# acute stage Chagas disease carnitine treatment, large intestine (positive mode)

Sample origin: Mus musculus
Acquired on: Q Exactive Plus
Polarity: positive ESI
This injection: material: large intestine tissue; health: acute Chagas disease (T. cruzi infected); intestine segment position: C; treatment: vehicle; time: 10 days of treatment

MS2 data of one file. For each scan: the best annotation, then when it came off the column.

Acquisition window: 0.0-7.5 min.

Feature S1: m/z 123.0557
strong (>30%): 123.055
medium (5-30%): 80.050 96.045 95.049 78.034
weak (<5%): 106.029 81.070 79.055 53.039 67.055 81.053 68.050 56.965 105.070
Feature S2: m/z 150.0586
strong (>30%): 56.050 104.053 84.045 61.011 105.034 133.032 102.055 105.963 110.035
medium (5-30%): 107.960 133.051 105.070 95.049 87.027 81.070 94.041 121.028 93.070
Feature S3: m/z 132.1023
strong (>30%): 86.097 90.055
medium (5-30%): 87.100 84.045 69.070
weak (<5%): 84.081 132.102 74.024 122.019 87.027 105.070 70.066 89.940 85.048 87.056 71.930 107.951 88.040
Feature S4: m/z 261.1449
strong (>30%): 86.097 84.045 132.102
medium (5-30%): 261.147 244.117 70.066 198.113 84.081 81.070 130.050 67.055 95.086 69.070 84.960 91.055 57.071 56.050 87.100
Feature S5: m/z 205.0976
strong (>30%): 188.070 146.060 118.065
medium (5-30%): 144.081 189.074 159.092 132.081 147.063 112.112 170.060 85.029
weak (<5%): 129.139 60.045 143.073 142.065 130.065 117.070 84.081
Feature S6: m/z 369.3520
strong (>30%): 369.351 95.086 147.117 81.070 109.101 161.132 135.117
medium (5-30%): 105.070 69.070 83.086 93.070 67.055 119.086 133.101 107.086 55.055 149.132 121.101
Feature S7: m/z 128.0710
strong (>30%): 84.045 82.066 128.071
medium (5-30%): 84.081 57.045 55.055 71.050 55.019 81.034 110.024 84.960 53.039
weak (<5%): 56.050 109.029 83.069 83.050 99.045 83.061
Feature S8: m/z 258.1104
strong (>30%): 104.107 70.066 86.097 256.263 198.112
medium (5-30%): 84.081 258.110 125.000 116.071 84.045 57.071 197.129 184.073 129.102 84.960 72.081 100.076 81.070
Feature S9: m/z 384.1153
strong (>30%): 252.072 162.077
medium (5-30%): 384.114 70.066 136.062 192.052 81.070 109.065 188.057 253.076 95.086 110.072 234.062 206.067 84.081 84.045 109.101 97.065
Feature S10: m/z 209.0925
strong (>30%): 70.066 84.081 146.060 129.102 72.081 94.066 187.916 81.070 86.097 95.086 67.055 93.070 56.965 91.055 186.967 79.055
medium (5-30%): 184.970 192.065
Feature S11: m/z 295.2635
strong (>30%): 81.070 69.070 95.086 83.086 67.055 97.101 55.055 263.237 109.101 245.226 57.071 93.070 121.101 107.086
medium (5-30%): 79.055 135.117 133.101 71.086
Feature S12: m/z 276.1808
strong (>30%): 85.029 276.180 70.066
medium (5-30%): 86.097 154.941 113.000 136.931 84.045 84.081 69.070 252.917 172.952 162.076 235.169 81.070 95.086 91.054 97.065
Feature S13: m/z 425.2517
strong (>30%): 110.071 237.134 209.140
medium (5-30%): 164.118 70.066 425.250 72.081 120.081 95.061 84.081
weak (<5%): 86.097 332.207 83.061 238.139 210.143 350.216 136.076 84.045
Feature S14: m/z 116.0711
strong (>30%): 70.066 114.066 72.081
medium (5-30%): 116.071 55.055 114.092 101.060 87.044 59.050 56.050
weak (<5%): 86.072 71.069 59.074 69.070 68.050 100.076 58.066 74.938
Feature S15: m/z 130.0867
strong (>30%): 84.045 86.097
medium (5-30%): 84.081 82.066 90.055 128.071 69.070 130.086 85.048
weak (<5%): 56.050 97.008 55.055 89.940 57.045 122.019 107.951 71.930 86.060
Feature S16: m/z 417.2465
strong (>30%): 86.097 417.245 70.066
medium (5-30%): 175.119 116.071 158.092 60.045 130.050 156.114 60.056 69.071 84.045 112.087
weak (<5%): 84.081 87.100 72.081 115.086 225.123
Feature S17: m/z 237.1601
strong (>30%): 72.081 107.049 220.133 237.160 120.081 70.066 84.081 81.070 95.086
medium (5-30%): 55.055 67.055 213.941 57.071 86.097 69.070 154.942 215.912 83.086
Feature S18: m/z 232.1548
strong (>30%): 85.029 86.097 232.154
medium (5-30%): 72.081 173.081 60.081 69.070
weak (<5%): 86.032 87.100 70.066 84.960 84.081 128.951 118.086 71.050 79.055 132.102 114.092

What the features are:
S1 (123.0557): Level 2: Nicotinamide | C6H6N2O | [M+H]+ | c1cncc(C(N)=O)c1 Could also be Isonicotinamide (NC(=O)c1ccncc1). Elutes at 1.1 min.
Fragment ions: 123.055 = C6H7N2O+ (precursor) | 106.029 = C6H4NO+ (NH3 lost) | 96.045 = C5H6NO+ (HCN lost) | 80.050 = C5H6N+ (HNCO lost) | 78.034 = C5H4N+ (CH3NO lost) | 68.050 = C4H6N+ (C2HNO lost) | 53.039 = C4H5+ (C2H2N2O lost)
S2 (150.0586): Composition C5H12NO2S+; not identified further. Likely class: Carboxylic acids and derivatives. Elutes at 0.9 min.
Fragment ions: 133.032 = C5H9O2S+ (NH3 lost) | 104.053 = C4H10NS+ (CH2O2 lost) | 102.055 = C4H8NO2+ (CH4S lost) | 87.027 = C4H7S+ (CH5NO2 lost) | 84.045 = C4H6NO+ (CH6OS lost) | 61.011 = C2H5S+ (C3H7NO2 lost) | 56.050 = C3H6N+ (C2H6O2S lost)
S3 (132.1023): Likely formula C6H13NO2 ([M+H]+, ion C6H14NO2+). Elutes at 1.0 min.
Fragment ions: 132.102 = C6H14NO2+ (precursor) | 90.055 = C3H8NO2+ (C3H6 lost) | 86.097 = C5H12N+ (CH2O2 lost) | 84.045 = C4H6NO+ (C2H8O lost) | 69.070 = C5H9+ (CH5NO2 lost)
Ranked candidates for C6H13NO2 [M+H]+: Leucine, CC(C)CC(N)C(=O)O 32% | Isoleucine, CCC(C)C(N)C(=O)O 5% | other 63%
S4 (261.1449): C11H20N2O5, [M+H]+: gamma-Glutamylleucine or an isomer (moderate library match). CC(C)CC(NC(=O)CCC(N)C(=O)O)C(=O)O. Elutes at 1.7 min.
Fragment ions: 261.147 = C11H21N2O5+ (precursor) | 244.117 = C11H18NO5+ (NH3 lost) | 198.113 = C10H16NO3+ (CH5NO2 lost) | 132.102 = C6H14NO2+ | 130.050 = C5H8NO3+ | 86.097 = C5H12N+ | 84.045 = C4H6NO+ | 56.050 = C3H6N+
S5 (205.0976): Putatively Tryptophan (C11H12N2O2, [M+H]+): NC(Cc1c[nH]c2ccccc12)C(=O)O No standard was run, so an isomer is possible. Elutes at 1.1 min.
Fragment ions: 188.070 = C11H10NO2+ (NH3 lost) | 170.060 = C11H8NO+ (H2O + NH3 lost) | 159.092 = C10H11N2+ tryptophan immonium | 146.060 = C9H8NO+ (C2H5NO lost) | 144.081 = C10H10N+ (CH3NO2 lost) | 142.065 = C10H8N+ (CH5NO2 lost) | 132.081 = C9H10N+ (C2H3NO2 lost) | 130.065 = C9H8N+ indolylmethyl (quinolinium) | 118.065 = C8H8N+ (C3H5NO2 lost) | 117.070 = C9H9+ (C2H4N2O2 lost)
S6 (369.3520): Composition C27H45+; not identified further. Elutes at 1.1 min.
Fragment ions: 369.351 = C27H45+ (precursor) | 161.132 = C12H17+ | 149.132 = C11H17+ | 147.117 = C11H15+ | 135.117 = C10H15+ | 133.101 = C10H13+ | 121.101 = C9H13+ | 119.086 = C9H11+ | 109.101 = C8H13+ | 107.086 = C8H11+ | 105.070 = C8H9+ | 95.086 = C7H11+ | 93.070 = C7H9+ | 83.086 = C6H11+ | 81.070 = C6H9+ | 69.070 = C5H9+ | 67.055 = C5H7+ | 55.055 = C4H7+
S7 (128.0710): Composition C6H10NO2+; not identified further. Elutes at 1.1 min.
Fragment ions: 128.071 = C6H10NO2+ (precursor) | 84.081 = C5H10N+ (CO2 lost) | 84.045 = C4H6NO+ (C2H4O lost) | 82.066 = C5H8N+ (CH2O2 lost) | 81.034 = C5H5O+ (CH5NO lost) | 71.050 = C4H7O+ (C2H3NO lost) | 56.050 = C3H6N+ (C3H4O2 lost) | 55.055 = C4H7+ (C2H3NO2 lost) | 55.019 = C3H3O+ (C3H7NO lost) | 53.039 = C4H5+ (C2H5NO2 lost)
S8 (258.1104): Composition C8H21NO6P+; not identified further. Elutes at 1.0 min.
Fragment ions: 258.110 = C8H21NO6P+ (precursor) | 184.073 = C5H15NO4P+ (C3H6O2 lost) | 125.000 = C2H6O4P+ | 116.071 = C5H10NO2+ | 104.107 = C5H14NO+ | 100.076 = C5H10NO+ | 86.097 = C5H12N+ | 84.081 = C5H10N+ | 84.045 = C4H6NO+ | 81.070 = C6H9+ | 72.081 = C4H10N+ | 70.066 = C4H8N+ | 57.071 = C4H9+
S9 (384.1153): Formula C14H17N5O8, ion [M+H]+. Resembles S-N6-succinyladenosine (O=C(O)C(CC(=O)O)Nc1ncnc2c1ncn2C1OC(CO)C(O)C1O) but not peak for peak; possibly an isomer. Elutes at 1.1 min.
Fragment ions: 384.114 = C14H18N5O8+ (precursor) | 136.062 = C5H6N5+
S10 (209.0925): Best structure, with high confidence: Kynurenine, Nc1ccccc1C(=O)CC(N)C(=O)O (C10H12N2O3, [M+H]+). Elutes at 0.9 min.
Fragment ions: 192.065 = C10H10NO3+ (NH3 lost) | 146.060 = C9H8NO+ (CH5NO2 lost) | 95.086 = C7H11+ | 94.066 = C6H8N+ | 93.070 = C7H9+ | 91.055 = C7H7+ | 84.081 = C5H10N+ | 81.070 = C6H9+ | 79.055 = C6H7+ | 72.081 = C4H10N+ | 70.066 = C4H8N+ | 67.055 = C5H7+
Ranked candidates for C10H12N2O3 [M+H]+: Kynurenine, Nc1ccccc1C(=O)CC(N)C(=O)O 93% | other 7%
S11 (295.2635): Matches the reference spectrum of FA 18:1;O methyl ester: C19H36O3, ion [M+H-H2O]+. Only the carbons, unsaturation and extra oxygens of the chain are known. Elutes at 1.1 min.
Fragment ions: 263.237 = C18H31O+ (CH4O lost) | 245.226 = C18H29+ (CH6O2 lost) | 135.117 = C10H15+ | 133.101 = C10H13+ | 121.101 = C9H13+ | 109.101 = C8H13+ | 107.086 = C8H11+ | 97.101 = C7H13+ | 95.086 = C7H11+ | 93.070 = C7H9+ | 83.086 = C6H11+ | 81.070 = C6H9+ | 79.055 = C6H7+ | 71.086 = C5H11+ | 69.070 = C5H9+ | 67.055 = C5H7+ | 57.071 = C4H9+ | 55.055 = C4H7+
S12 (276.1808): Lipid: CAR 6:0;O (C13H25NO5, [M+H]+). Elutes at 1.1 min.
Fragment ions: 276.180 = C13H26NO5+ (precursor) | 162.076 = C6H12NO4+ | 97.065 = C6H9O+ | 95.086 = C7H11+ | 91.054 = C7H7+ | 86.097 = C5H12N+ | 85.029 = C4H5O2+ | 84.081 = C5H10N+ | 84.045 = C4H6NO+ | 81.070 = C6H9+ | 70.066 = C4H8N+ | 69.070 = C5H9+
S13 (425.2517): Likely formula C19H32N6O5 ([M+H]+, ion C19H33N6O5+). Likely class: Polypeptides. Elutes at 1.3 min.
Fragment ions: 425.250 = C19H33N6O5+ (precursor) | 237.134 = C11H17N4O2+ | 164.118 = C9H14N3+ | 120.081 = C8H10N+ | 110.071 = C5H8N3+ | 95.061 = C5H7N2+ | 86.097 = C5H12N+ | 84.081 = C5H10N+ | 83.061 = C4H7N2+ | 72.081 = C4H10N+ | 70.066 = C4H8N+
Ranked candidates for C19H32N6O5 [M+H]+: CCC(C)C(NC(=O)C(NC(=O)C(N)Cc1cnc[nH]1)C(C)C)C(=O)NCC(=O)O (in silico) 12% | CC(C)CC(NC(=O)C(NC(=O)C(N)Cc1cnc[nH]1)C(C)C)C(=O)NCC(=O)O (in silico) 7% | other 81%
S14 (116.0711): Likely formula C5H9NO2 ([M+H]+, ion C5H10NO2+). Elutes at 1.3 min.
Fragment ions: 116.071 = C5H10NO2+ (precursor) | 87.044 = C4H7O2+ (CH3N lost) | 72.081 = C4H10N+ (CO2 lost) | 70.066 = C4H8N+ (CH2O2 lost) | 59.050 = C3H7O+ (C2H3NO lost) | 56.050 = C3H6N+ (C2H4O2 lost) | 55.055 = C4H7+ (CH3NO2 lost)
Ranked candidates for C5H9NO2 [M+H]+: Proline, O=C(O)C1CCCN1 34% | 2-imino-3-methylbutanoic acid, CC(C)C(=N)C(=O)O 4% | 2-(prop-1-enylamino)acetic acid, CC=CNCC(=O)O 3% | other 59%
S15 (130.0867): Composition C6H12NO2+; not identified further. Elutes at 1.2 min.
Fragment ions: 130.086 = C6H12NO2+ (precursor) | 90.055 = C3H8NO2+ (C3H4 lost) | 86.097 = C5H12N+ (CO2 lost) | 84.081 = C5H10N+ (CH2O2 lost) | 84.045 = C4H6NO+ (C2H6O lost) | 82.066 = C5H8N+ (CH4O2 lost) | 69.070 = C5H9+ (CH3NO2 lost) | 56.050 = C3H6N+ (C3H6O2 lost)
S16 (417.2465): Likely formula C17H32N6O6 ([M+H]+, ion C17H33N6O6+). Elutes at 1.5 min.
Fragment ions: 417.245 = C17H33N6O6+ (precursor) | 175.119 = C6H15N4O2+ | 158.092 = C6H12N3O2+ | 156.114 = C7H14N3O+ | 130.050 = C5H8NO3+ | 116.071 = C5H10NO2+ | 115.086 = C5H11N2O+ | 112.087 = C5H10N3+ | 86.097 = C5H12N+ | 84.081 = C5H10N+ | 84.045 = C4H6NO+ | 72.081 = C4H10N+ | 70.066 = C4H8N+ | 69.071 = C5H9+ | 60.045 = C2H6NO+
S17 (237.1601): Ion formula probably C13H21N2O2+. Elutes at 0.9 min.
Fragment ions: 237.160 = C13H21N2O2+ (precursor) | 220.133 = C13H18NO2+ (NH3 lost) | 120.081 = C8H10N+ | 107.049 = C7H7O+ | 95.086 = C7H11+ | 86.097 = C5H12N+ | 84.081 = C5H10N+ | 83.086 = C6H11+ | 81.070 = C6H9+ | 72.081 = C4H10N+ | 70.066 = C4H8N+ | 69.070 = C5H9+ | 67.055 = C5H7+ | 57.071 = C4H9+ | 55.055 = C4H7+
Ranked candidates for C13H20N2O2 [M+H]+: N-(4-aminobutyl)-3-(4-hydroxyphenyl)propanimidic acid, NCCCCNC(=O)CCc1ccc(O)cc1 44% | other 56%
S18 (232.1548): Level 3: CAR 4:0 | C11H21NO4 | [M+H]+. Elutes at 1.4 min.
Fragment ions: 232.154 = C11H22NO4+ (precursor) | 173.081 = C8H13O4+ (C3H9N lost) | 86.097 = C5H12N+ | 85.029 = C4H5O2+ | 72.081 = C4H10N+ | 69.070 = C5H9+ | 60.081 = C3H10N+
